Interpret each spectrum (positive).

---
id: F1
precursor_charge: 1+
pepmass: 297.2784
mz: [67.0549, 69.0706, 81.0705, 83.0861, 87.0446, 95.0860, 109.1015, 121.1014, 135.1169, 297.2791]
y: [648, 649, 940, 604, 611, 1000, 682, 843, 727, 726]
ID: C19H37O2+; most likely C19H36O2 as [M+H]+. No structure assigned. Estimated probability 0.76. Elutes at 349 s.
Peak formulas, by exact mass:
  297.2791 C19H37O2+ precursor
  135.1169 C10H15+
  121.1014 C9H13+
  109.1015 C8H13+
  95.0860 C7H11+
  87.0446 C4H7O2+
  83.0861 C6H11+
  81.0705 C6H9+
  69.0706 C5H9+
  67.0549 C5H7+

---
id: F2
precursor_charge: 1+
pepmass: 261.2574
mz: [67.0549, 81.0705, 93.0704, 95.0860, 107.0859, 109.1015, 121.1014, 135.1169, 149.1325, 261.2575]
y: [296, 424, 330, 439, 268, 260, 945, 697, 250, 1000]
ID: Ion formula C19H33+; adduct and structure open. Estimated probability 1.00. Elutes at 349 s.
Peak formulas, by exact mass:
  261.2575 C19H33+ precursor
  149.1325 C11H17+
  135.1169 C10H15+
  121.1014 C9H13+
  109.1015 C8H13+
  107.0859 C8H11+
  95.0860 C7H11+
  93.0704 C7H9+
  81.0705 C6H9+
  67.0549 C5H7+

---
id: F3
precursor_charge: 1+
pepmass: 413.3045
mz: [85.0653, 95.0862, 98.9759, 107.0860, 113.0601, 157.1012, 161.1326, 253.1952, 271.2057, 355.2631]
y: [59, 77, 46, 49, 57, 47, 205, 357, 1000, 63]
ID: Ion formula C27H41O3+; adduct and structure open. Estimated probability 1.00. Elutes at 350 s.
Peak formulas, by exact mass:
  355.2631 C24H35O2+ (loss of C3H6O)
  271.2057 C19H27O+
  253.1952 C19H25+
  161.1326 C12H17+
  157.1012 C12H13+
  113.0601 C6H9O2+
  107.0860 C8H11+
  95.0862 C7H11+
  85.0653 C5H9O+

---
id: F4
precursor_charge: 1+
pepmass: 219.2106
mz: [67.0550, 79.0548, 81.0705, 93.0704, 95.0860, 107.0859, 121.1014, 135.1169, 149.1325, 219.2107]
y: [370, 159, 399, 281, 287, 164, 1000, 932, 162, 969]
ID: Ion formula C16H27+; adduct and structure open. Estimated probability 1.00. Elutes at 350 s.
Peak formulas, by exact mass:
  219.2107 C16H27+ precursor
  149.1325 C11H17+ (loss of C5H10)
  135.1169 C10H15+ (loss of C6H12)
  121.1014 C9H13+ (loss of C7H14)
  107.0859 C8H11+
  95.0860 C7H11+
  93.0704 C7H9+
  81.0705 C6H9+
  79.0548 C6H7+
  67.0550 C5H7+

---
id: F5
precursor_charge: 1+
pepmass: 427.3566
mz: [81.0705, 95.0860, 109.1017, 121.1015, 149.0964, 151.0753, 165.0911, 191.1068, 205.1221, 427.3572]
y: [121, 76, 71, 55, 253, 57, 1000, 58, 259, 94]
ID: Ion formula C29H47O2+; adduct and structure open. Likely class: Prenol lipids. Estimated probability 1.00. Elutes at 351 s.
Ranked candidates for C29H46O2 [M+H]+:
  46% CC(C)=CCCC(C)=CCCC(C)CCCC1(C)CCc2c(C)c(O)c(C)c(C)c2O1
  6% CC(C)=CCCC(C)=CCCC(C)=CCCC(C)CCc1c(C)c(O)c(C)c(C)c1O
  48% none of these
Peak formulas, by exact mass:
  427.3572 C29H47O2+ precursor
  205.1221 C13H17O2+
  191.1068 C12H15O2+
  165.0911 C10H13O2+
  151.0753 C9H11O2+
  149.0964 C10H13O+
  121.1015 C9H13+
  109.1017 C8H13+
  95.0860 C7H11+
  81.0705 C6H9+

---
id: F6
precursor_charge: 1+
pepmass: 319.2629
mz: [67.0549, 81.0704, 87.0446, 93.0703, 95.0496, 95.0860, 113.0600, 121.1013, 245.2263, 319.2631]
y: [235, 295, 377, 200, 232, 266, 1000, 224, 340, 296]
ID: Ion formula C21H35O2+; adduct and structure open. Estimated probability 1.00. Elutes at 352 s.
Peak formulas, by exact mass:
  319.2631 C21H35O2+ precursor
  245.2263 C18H29+ (loss of C3H6O2)
  121.1013 C9H13+
  113.0600 C6H9O2+
  95.0860 C7H11+
  95.0496 C6H7O+
  93.0703 C7H9+
  87.0446 C4H7O2+
  81.0704 C6H9+
  67.0549 C5H7+

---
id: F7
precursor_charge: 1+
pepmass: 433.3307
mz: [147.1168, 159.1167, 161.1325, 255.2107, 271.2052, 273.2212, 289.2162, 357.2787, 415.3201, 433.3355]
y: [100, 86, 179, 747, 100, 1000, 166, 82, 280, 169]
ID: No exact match. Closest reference: Tigogenin, CC1CCC2(OC1)OC1CC3C4CCC5CC(O)CCC5(C)C4CCC3(C)C1C2C ([M+H]+ 417.3363), shifted by +15.9949 (+O). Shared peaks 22, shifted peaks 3. Formula C27H44O4, [M+H]+. The scaffold is a hypothesis. Elutes at 352 s.
Peak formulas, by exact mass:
  433.3355 C27H45O4+ precursor
  289.2162 C19H29O2+
  273.2212 C19H29O+
  271.2052 C19H27O+
  255.2107 C19H27+
  161.1325 C12H17+
  159.1167 C12H15+
  147.1168 C11H15+

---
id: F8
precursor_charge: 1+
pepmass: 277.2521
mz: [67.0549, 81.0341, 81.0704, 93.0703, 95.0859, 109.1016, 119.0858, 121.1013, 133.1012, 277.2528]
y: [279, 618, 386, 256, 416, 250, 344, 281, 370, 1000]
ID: Ion formula C19H33O+; adduct and structure open. Estimated probability 0.99. Elutes at 352 s.
Peak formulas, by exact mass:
  277.2528 C19H33O+ precursor
  133.1012 C10H13+
  121.1013 C9H13+
  119.0858 C9H11+
  109.1016 C8H13+
  95.0859 C7H11+
  93.0703 C7H9+
  81.0704 C6H9+
  81.0341 C5H5O+
  67.0549 C5H7+

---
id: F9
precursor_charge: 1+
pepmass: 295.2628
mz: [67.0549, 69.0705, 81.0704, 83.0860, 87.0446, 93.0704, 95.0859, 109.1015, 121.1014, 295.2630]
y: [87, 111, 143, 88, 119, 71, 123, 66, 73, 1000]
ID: Ion formula C19H35O2+; adduct and structure open. Estimated probability 0.99. Elutes at 354 s.
Peak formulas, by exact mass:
  295.2630 C19H35O2+ precursor
  121.1014 C9H13+
  109.1015 C8H13+
  95.0859 C7H11+
  93.0704 C7H9+
  87.0446 C4H7O2+
  83.0860 C6H11+
  81.0704 C6H9+
  69.0705 C5H9+
  67.0549 C5H7+

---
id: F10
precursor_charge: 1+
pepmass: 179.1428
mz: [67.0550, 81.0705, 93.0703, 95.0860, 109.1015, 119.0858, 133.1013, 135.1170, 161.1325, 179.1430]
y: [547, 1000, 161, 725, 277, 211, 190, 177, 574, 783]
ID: Ion formula C12H19O+; adduct and structure open. Estimated probability 1.00. Elutes at 355 s.
Peak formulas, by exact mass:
  179.1430 C12H19O+ precursor
  161.1325 C12H17+ (loss of H2O)
  135.1170 C10H15+ (loss of C2H4O)
  133.1013 C10H13+ (loss of C2H6O)
  119.0858 C9H11+ (loss of C3H8O)
  109.1015 C8H13+ (loss of C4H6O)
  95.0860 C7H11+ (loss of C5H8O)
  93.0703 C7H9+ (loss of C5H10O)
  81.0705 C6H9+ (loss of C6H10O)
  67.0550 C5H7+

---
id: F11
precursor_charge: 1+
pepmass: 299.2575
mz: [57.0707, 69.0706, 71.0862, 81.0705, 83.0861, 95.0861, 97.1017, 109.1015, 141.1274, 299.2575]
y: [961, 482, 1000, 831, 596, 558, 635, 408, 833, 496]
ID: Ion formula C18H35O3+; adduct and structure open. Likely class: Fatty Acyls. Estimated probability 1.00. Elutes at 355 s.
Peak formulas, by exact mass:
  299.2575 C18H35O3+ precursor
  141.1274 C9H17O+
  109.1015 C8H13+
  97.1017 C7H13+
  95.0861 C7H11+
  83.0861 C6H11+
  81.0705 C6H9+
  71.0862 C5H11+
  69.0706 C5H9+
  57.0707 C4H9+

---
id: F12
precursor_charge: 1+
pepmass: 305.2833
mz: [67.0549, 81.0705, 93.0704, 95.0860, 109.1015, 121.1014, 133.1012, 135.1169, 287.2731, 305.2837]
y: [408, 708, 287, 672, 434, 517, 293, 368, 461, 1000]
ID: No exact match. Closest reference: FA 18:2 ([M+H-H2O]+ 263.2369), shifted by +42.0470 (+C3H6). 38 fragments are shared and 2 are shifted. Ion formula C21H37O+. Probably C3H6 more (longer chain); the site is not known. The formula is firmer than the structure. Elutes at 356 s.
Peak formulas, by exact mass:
  305.2837 C21H37O+ precursor
  287.2731 C21H35+ (loss of H2O)
  135.1169 C10H15+
  133.1012 C10H13+
  121.1014 C9H13+
  109.1015 C8H13+
  95.0860 C7H11+
  93.0704 C7H9+
  81.0705 C6H9+

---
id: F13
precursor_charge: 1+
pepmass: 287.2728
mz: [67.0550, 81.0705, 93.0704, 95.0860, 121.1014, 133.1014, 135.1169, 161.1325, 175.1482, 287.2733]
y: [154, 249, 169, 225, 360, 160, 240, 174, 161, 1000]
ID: Ion formula C21H35+; adduct and structure open. Estimated probability 0.99. Possibly an in-source product of F12. Elutes at 356 s.
Peak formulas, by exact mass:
  287.2733 C21H35+ precursor
  175.1482 C13H19+
  161.1325 C12H17+
  135.1169 C10H15+
  133.1014 C10H13+
  121.1014 C9H13+
  95.0860 C7H11+
  93.0704 C7H9+
  81.0705 C6H9+
  67.0550 C5H7+

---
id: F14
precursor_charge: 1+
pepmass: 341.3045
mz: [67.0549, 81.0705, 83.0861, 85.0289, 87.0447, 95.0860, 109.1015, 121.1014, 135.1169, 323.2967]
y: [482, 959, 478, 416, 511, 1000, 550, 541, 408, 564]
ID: C21H41O3+; most likely C21H40O3 as [M+H]+. No structure assigned. Estimated probability 0.93. Elutes at 357 s.
Ranked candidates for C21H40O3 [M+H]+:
  27% henicosa-12,15-diene-1,2,4-triol, CCCCCC=CCC=CCCCCCCCC(O)CC(O)CO
  5% henicosa-12,15-diene-1,2,3-triol, CCCCCC=CCC=CCCCCCCCCC(O)C(O)CO
  68% none of these
Peak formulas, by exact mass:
  135.1169 C10H15+
  121.1014 C9H13+
  109.1015 C8H13+
  95.0860 C7H11+
  87.0447 C4H7O2+
  85.0289 C4H5O2+
  83.0861 C6H11+
  81.0705 C6H9+
  67.0549 C5H7+

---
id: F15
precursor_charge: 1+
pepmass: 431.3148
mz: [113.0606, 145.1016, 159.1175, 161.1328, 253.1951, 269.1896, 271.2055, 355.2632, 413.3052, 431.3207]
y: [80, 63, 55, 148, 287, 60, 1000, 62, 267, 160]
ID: Ion formula C27H43O4+; adduct and structure open. Likely class: Steroids and steroid derivatives. Estimated probability 1.00. Elutes at 357 s.
Peak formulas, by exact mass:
  431.3207 C27H43O4+ precursor
  413.3052 C27H41O3+ (loss of H2O)
  355.2632 C24H35O2+ (loss of C3H8O2)
  271.2055 C19H27O+
  269.1896 C19H25O+
  253.1951 C19H25+
  161.1328 C12H17+
  159.1175 C12H15+
  145.1016 C11H13+
  113.0606 C6H9O2+

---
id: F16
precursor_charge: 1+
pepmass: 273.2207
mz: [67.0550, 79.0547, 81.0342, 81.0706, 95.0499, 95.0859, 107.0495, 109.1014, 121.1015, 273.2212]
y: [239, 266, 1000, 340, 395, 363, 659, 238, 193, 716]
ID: Ion formula C19H29O+; adduct and structure open. Estimated probability 1.00. Elutes at 357 s.
Peak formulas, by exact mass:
  273.2212 C19H29O+ precursor
  121.1015 C9H13+
  109.1014 C8H13+
  107.0495 C7H7O+
  95.0859 C7H11+
  95.0499 C6H7O+
  81.0706 C6H9+
  81.0342 C5H5O+
  79.0547 C6H7+
  67.0550 C5H7+

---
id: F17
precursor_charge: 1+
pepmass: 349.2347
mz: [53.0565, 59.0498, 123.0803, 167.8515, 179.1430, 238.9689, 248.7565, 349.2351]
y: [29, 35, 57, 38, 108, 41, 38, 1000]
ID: Ion formula C19H34NaO4+; adduct and structure open. This ion alone may not settle the call. Estimated probability 0.93. Elutes at 359 s.
Peak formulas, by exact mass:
  349.2351 C19H34NaO4+ precursor
  179.1430 C12H19O+
  123.0803 C8H11O+
  59.0498 C3H7O+

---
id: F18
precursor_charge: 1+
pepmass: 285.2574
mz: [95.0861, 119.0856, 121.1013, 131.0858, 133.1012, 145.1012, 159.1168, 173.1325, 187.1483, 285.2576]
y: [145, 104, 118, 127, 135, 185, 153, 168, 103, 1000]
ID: Ion formula C21H33+; adduct and structure open. Estimated probability 1.00. Elutes at 362 s.
Peak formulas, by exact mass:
  285.2576 C21H33+ precursor
  187.1483 C14H19+ (loss of C7H14)
  173.1325 C13H17+
  159.1168 C12H15+
  145.1012 C11H13+
  133.1012 C10H13+
  131.0858 C10H11+
  121.1013 C9H13+
  119.0856 C9H11+
  95.0861 C7H11+

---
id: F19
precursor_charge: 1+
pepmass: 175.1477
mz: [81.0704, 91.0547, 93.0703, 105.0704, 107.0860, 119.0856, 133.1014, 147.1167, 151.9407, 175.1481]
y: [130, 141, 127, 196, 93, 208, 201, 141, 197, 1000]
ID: Ion formula C13H19+; adduct and structure open. Estimated probability 1.00. Elutes at 363 s.
Peak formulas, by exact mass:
  175.1481 C13H19+ precursor
  147.1167 C11H15+ (loss of C2H4)
  133.1014 C10H13+ (loss of C3H6)
  119.0856 C9H11+ (loss of C4H8)
  107.0860 C8H11+ (loss of C5H8)
  105.0704 C8H9+ (loss of C5H10)
  93.0703 C7H9+ (loss of C6H10)
  91.0547 C7H7+ (loss of C6H12)
  81.0704 C6H9+ (loss of C7H10)

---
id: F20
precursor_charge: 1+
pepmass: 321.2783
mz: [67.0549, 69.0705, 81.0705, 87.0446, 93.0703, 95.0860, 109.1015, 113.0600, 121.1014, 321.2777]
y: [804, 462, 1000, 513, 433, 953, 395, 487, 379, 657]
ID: Ion formula C21H37O2+; adduct and structure open. Estimated probability 1.00. Elutes at 363 s.
Peak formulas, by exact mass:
  321.2777 C21H37O2+ precursor
  121.1014 C9H13+
  113.0600 C6H9O2+
  109.1015 C8H13+
  95.0860 C7H11+
  93.0703 C7H9+
  87.0446 C4H7O2+
  81.0705 C6H9+
  69.0705 C5H9+
  67.0549 C5H7+

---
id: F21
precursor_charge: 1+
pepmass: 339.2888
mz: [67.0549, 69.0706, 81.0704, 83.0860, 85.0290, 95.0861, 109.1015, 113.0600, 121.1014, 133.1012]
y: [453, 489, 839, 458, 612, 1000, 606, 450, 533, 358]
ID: Ion formula C21H39O3+; adduct and structure open. Likely class: Glycerolipids. Estimated probability 1.00. Elutes at 364 s.
Peak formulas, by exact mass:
  133.1012 C10H13+
  121.1014 C9H13+
  113.0600 C6H9O2+
  109.1015 C8H13+
  95.0861 C7H11+
  85.0290 C4H5O2+
  83.0860 C6H11+
  81.0704 C6H9+
  69.0706 C5H9+
  67.0549 C5H7+

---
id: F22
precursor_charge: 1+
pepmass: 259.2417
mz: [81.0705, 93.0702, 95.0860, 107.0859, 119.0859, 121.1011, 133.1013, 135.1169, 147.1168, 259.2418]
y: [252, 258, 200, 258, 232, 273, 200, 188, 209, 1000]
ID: Ion formula C19H31+; adduct and structure open. Estimated probability 1.00. Elutes at 367 s.
Peak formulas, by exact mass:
  259.2418 C19H31+ precursor
  147.1168 C11H15+
  135.1169 C10H15+
  133.1013 C10H13+
  121.1011 C9H13+
  119.0859 C9H11+
  107.0859 C8H11+
  95.0860 C7H11+
  93.0702 C7H9+
  81.0705 C6H9+

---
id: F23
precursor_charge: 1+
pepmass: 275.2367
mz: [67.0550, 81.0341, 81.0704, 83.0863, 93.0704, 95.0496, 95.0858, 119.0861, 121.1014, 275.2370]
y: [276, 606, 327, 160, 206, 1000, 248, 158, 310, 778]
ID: Ion formula C19H31O+; adduct and structure open. Estimated probability 0.99. Elutes at 369 s.
Peak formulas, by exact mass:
  275.2370 C19H31O+ precursor
  121.1014 C9H13+
  119.0861 C9H11+
  95.0858 C7H11+
  95.0496 C6H7O+
  93.0704 C7H9+
  83.0863 C6H11+
  81.0704 C6H9+
  81.0341 C5H5O+
  67.0550 C5H7+

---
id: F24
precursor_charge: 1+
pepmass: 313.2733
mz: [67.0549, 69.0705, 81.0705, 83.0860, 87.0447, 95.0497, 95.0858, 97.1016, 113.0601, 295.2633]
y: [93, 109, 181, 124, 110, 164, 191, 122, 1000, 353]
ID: Ion formula C19H37O3+; adduct and structure open. Estimated probability 0.99. Elutes at 373 s.
Peak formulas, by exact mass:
  295.2633 C19H35O2+ (loss of H2O)
  113.0601 C6H9O2+
  97.1016 C7H13+
  95.0858 C7H11+
  95.0497 C6H7O+
  87.0447 C4H7O2+
  83.0860 C6H11+
  81.0705 C6H9+
  69.0705 C5H9+
  67.0549 C5H7+

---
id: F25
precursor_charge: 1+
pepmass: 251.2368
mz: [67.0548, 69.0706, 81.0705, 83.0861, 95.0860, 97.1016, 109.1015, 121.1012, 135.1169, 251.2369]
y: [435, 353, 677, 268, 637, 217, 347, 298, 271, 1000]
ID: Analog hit: FA 18:1 | [M+H-H2O]+ | delta -14.0157 | -CH2. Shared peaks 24, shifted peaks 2. That gives C17H31O+. Elutes at 375 s.
Peak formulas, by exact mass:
  251.2369 C17H31O+ precursor
  135.1169 C10H15+
  121.1012 C9H13+
  109.1015 C8H13+
  97.1016 C7H13+
  95.0860 C7H11+
  83.0861 C6H11+
  81.0705 C6H9+
  69.0706 C5H9+
  67.0548 C5H7+

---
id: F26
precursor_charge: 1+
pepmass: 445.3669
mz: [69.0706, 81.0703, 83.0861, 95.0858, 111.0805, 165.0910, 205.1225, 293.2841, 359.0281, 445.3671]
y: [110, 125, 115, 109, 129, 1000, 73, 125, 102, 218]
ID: Ion formula C29H49O3+; adduct and structure open. Likely class: Prenol lipids. Estimated probability 1.00. Elutes at 376 s.
Peak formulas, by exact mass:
  445.3671 C29H49O3+ precursor
  293.2841 C20H37O+
  205.1225 C13H17O2+
  165.0910 C10H13O2+
  111.0805 C7H11O+
  95.0858 C7H11+
  83.0861 C6H11+
  81.0703 C6H9+
  69.0706 C5H9+

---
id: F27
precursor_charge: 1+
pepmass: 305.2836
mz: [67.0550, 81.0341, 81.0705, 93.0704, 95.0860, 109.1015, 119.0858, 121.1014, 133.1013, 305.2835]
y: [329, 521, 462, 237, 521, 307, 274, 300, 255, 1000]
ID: Ion formula C21H37O+; adduct and structure open. Estimated probability 1.00. Elutes at 377 s.
Peak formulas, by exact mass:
  305.2835 C21H37O+ precursor
  133.1013 C10H13+
  121.1014 C9H13+
  119.0858 C9H11+
  109.1015 C8H13+
  95.0860 C7H11+
  93.0704 C7H9+
  81.0705 C6H9+
  81.0341 C5H5O+
  67.0550 C5H7+

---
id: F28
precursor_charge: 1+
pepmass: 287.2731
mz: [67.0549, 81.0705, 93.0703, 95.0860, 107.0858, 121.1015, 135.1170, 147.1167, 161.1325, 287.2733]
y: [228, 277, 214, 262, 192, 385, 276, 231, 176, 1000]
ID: Ion formula C21H35+; adduct and structure open. Estimated probability 0.99. Elutes at 378 s.
Peak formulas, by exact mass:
  287.2733 C21H35+ precursor
  161.1325 C12H17+
  147.1167 C11H15+
  135.1170 C10H15+
  121.1015 C9H13+
  107.0858 C8H11+
  95.0860 C7H11+
  93.0703 C7H9+
  81.0705 C6H9+
  67.0549 C5H7+

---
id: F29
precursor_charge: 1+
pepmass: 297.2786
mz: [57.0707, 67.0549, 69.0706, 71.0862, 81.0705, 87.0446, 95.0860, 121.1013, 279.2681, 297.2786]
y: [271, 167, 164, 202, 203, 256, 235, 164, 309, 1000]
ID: Ion formula C19H37O2+; adduct and structure open. Estimated probability 1.00. Elutes at 379 s.
Peak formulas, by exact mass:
  297.2786 C19H37O2+ precursor
  279.2681 C19H35O+ (loss of H2O)
  121.1013 C9H13+
  95.0860 C7H11+
  87.0446 C4H7O2+
  81.0705 C6H9+
  71.0862 C5H11+
  69.0706 C5H9+
  67.0549 C5H7+
  57.0707 C4H9+

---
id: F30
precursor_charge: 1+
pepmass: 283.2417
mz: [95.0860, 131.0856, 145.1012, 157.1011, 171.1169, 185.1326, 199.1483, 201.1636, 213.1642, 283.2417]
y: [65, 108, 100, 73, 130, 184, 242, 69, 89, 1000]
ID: Ion formula C21H31+; adduct and structure open. Estimated probability 0.99. Elutes at 380 s.
Peak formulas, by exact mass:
  283.2417 C21H31+ precursor
  213.1642 C16H21+ (loss of C5H10)
  201.1636 C15H21+ (loss of C6H10)
  199.1483 C15H19+ (loss of C6H12)
  185.1326 C14H17+ (loss of C7H14)
  171.1169 C13H15+
  157.1011 C12H13+
  145.1012 C11H13+
  131.0856 C10H11+
  95.0860 C7H11+

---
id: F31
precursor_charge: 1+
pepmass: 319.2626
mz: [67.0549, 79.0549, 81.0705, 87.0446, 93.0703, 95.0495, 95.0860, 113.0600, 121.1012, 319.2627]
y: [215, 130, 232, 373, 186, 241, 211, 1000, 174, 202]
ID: Ion formula C21H35O2+; adduct and structure open. Estimated probability 1.00. Elutes at 383 s.
Peak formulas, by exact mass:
  319.2627 C21H35O2+ precursor
  121.1012 C9H13+
  113.0600 C6H9O2+
  95.0860 C7H11+
  95.0495 C6H7O+
  93.0703 C7H9+
  87.0446 C4H7O2+
  81.0705 C6H9+
  79.0549 C6H7+
  67.0549 C5H7+

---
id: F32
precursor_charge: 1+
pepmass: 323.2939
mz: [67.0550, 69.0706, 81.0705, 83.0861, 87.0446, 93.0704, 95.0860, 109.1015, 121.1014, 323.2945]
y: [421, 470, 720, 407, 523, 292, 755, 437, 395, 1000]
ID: Ion formula C21H39O2+; adduct and structure open. Likely class: Fatty Acyls. Estimated probability 1.00. Elutes at 383 s.
Peak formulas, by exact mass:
  323.2945 C21H39O2+ precursor
  121.1014 C9H13+
  109.1015 C8H13+
  95.0860 C7H11+
  93.0704 C7H9+
  87.0446 C4H7O2+
  83.0861 C6H11+
  81.0705 C6H9+
  69.0706 C5H9+
  67.0550 C5H7+

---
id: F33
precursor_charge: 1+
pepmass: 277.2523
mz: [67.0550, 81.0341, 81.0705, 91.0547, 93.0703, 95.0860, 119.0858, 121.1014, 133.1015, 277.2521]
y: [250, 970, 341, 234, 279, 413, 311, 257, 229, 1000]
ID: Ion formula C19H33O+; adduct and structure open. Estimated probability 0.99. Elutes at 384 s.
Peak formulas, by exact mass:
  277.2521 C19H33O+ precursor
  133.1015 C10H13+
  121.1014 C9H13+
  119.0858 C9H11+
  95.0860 C7H11+
  93.0703 C7H9+
  91.0547 C7H7+
  81.0705 C6H9+
  81.0341 C5H5O+
  67.0550 C5H7+

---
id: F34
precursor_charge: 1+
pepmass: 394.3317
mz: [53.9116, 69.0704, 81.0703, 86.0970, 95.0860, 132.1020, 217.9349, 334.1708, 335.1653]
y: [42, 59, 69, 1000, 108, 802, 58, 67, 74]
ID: [M+H]+ of FA 18:2 amide of leucine, C24H43NO3; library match, given at the level the spectrum supports. The chain is known only by its carbons and double bonds. Belongs to N-acyl amide. Elutes at 388 s.
Peak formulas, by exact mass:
  132.1020 C6H14NO2+
  95.0860 C7H11+
  86.0970 C5H12N+
  81.0703 C6H9+

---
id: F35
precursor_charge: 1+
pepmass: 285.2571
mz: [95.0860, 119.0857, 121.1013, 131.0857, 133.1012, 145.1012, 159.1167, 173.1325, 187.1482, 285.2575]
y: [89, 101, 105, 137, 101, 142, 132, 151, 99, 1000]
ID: Ion formula C21H33+; adduct and structure open. Estimated probability 1.00. Elutes at 389 s.
Peak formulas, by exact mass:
  285.2575 C21H33+ precursor
  187.1482 C14H19+ (loss of C7H14)
  173.1325 C13H17+
  159.1167 C12H15+
  145.1012 C11H13+
  133.1012 C10H13+
  131.0857 C10H11+
  121.1013 C9H13+
  119.0857 C9H11+
  95.0860 C7H11+

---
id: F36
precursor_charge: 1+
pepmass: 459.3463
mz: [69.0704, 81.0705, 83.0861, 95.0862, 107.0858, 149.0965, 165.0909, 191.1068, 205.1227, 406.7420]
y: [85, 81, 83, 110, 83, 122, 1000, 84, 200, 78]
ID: Ion formula C29H47O4+; adduct and structure open. Likely class: Prenol lipids. Estimated probability 1.00. Elutes at 389 s.
Peak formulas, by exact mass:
  205.1227 C13H17O2+
  191.1068 C12H15O2+
  165.0909 C10H13O2+
  149.0965 C10H13O+
  107.0858 C8H11+
  95.0862 C7H11+
  83.0861 C6H11+
  81.0705 C6H9+
  69.0704 C5H9+

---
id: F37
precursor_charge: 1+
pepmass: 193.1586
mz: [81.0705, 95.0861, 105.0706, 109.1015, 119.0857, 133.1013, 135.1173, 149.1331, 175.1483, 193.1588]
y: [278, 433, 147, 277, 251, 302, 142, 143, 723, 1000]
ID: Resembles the [M+H-2H2O]+ spectrum of 12-Hydroxy lauric acid (O=C(O)CCCCCCCCCCCO, m/z 181.1587); the precursor differs by +C. (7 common, 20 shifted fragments) Ion formula C13H21O+. Elutes at 390 s.
Peak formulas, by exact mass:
  193.1588 C13H21O+ precursor
  175.1483 C13H19+ (loss of H2O)
  149.1331 C11H17+ (loss of C2H4O)
  135.1173 C10H15+ (loss of C3H6O)
  133.1013 C10H13+ (loss of C3H8O)
  119.0857 C9H11+ (loss of C4H10O)
  109.1015 C8H13+ (loss of C5H8O)
  105.0706 C8H9+ (loss of C5H12O)
  95.0861 C7H11+ (loss of C6H10O)
  81.0705 C6H9+

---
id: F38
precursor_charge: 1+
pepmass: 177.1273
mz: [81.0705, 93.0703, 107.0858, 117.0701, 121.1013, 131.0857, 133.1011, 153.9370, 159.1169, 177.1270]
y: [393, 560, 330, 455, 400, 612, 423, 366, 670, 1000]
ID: Ion formula C12H17O+; adduct and structure open. Estimated probability 1.00. Elutes at 391 s.
Peak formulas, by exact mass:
  177.1270 C12H17O+ precursor
  159.1169 C12H15+ (loss of H2O)
  133.1011 C10H13+ (loss of C2H4O)
  131.0857 C10H11+ (loss of C2H6O)
  121.1013 C9H13+ (loss of C3H4O)
  117.0701 C9H9+ (loss of C3H8O)
  107.0858 C8H11+ (loss of C4H6O)
  93.0703 C7H9+ (loss of C5H8O)
  81.0705 C6H9+ (loss of C6H8O)

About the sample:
Sample origin: Homo sapiens
Acquired on: Q Exactive
Method: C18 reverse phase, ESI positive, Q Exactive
Extract: methanol-water (1:1)
Time: visit T1
Material: feces
Treatment: anti-inflammatory diet
Clinical group: rheumatoid arthritis
Study: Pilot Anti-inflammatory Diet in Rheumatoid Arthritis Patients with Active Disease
